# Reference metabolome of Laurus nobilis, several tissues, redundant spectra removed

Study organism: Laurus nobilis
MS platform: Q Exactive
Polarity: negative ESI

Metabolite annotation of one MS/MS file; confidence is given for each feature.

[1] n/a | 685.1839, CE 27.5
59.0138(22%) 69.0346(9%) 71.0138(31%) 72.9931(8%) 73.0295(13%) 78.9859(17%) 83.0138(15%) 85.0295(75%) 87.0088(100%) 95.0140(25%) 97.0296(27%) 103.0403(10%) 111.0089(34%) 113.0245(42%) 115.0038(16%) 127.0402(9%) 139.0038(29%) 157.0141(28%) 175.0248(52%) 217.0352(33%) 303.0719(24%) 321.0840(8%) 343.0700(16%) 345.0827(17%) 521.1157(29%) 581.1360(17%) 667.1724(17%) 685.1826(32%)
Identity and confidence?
C26H37O21-; most likely C26H38O21 as [M-H]-. No structure assigned. (p = 0.95).
Peak assignments: 59.0138 C2H3O2-; 69.0346 C4H5O-; 71.0138 C3H3O2-; 72.9931 C2HO3-; 73.0295 C3H5O2-; 83.0138 C4H3O2-; 85.0295 C4H5O2-; 87.0088 C3H3O3-; 95.0140 C5H3O2-; 97.0296 C5H5O2-; 103.0403 C4H7O3-; 111.0089 C5H3O3-; 113.0245 C5H5O3-; 115.0038 C4H3O4-; 127.0402 C6H7O3-; 157.0141 C6H5O5-; 175.0248 C6H7O6-; 217.0352 C8H9O7-; 321.0840 C12H17O10-; 345.0827 C14H17O10-; 521.1157 C20H25O16-; 581.1360 C22H29O18-; 685.1826 C26H37O21- (precursor)

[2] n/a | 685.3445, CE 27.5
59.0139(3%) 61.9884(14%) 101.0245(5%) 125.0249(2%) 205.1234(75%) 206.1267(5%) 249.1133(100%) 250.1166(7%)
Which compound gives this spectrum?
No annotation.

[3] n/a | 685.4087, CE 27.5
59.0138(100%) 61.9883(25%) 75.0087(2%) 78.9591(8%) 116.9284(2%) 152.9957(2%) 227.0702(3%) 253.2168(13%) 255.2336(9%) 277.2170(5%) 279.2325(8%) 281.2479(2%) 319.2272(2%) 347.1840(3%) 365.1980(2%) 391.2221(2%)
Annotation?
Unassigned.

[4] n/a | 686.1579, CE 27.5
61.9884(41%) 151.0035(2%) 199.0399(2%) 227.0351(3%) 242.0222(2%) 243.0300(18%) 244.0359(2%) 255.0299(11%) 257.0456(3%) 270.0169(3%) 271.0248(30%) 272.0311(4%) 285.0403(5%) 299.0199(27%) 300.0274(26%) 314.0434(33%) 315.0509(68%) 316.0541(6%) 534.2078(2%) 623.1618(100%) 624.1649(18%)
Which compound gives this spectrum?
Unknown.

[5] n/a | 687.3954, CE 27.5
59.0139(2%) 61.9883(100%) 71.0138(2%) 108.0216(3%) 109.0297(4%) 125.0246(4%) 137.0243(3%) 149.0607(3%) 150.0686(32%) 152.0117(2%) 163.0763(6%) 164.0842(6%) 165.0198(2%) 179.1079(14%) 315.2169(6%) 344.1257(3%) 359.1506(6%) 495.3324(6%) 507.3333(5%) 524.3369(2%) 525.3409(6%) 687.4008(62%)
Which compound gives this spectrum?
Not annotated.
